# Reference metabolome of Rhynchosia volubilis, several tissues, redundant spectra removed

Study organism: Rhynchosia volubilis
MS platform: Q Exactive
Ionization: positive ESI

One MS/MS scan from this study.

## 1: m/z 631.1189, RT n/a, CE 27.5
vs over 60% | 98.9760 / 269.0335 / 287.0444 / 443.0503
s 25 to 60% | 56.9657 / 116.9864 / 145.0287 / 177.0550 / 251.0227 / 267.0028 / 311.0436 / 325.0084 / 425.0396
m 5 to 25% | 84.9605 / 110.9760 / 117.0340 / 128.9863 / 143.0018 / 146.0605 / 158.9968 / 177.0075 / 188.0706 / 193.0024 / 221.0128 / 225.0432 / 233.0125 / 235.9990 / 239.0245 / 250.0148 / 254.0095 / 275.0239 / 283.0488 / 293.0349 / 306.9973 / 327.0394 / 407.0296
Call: Unassigned.
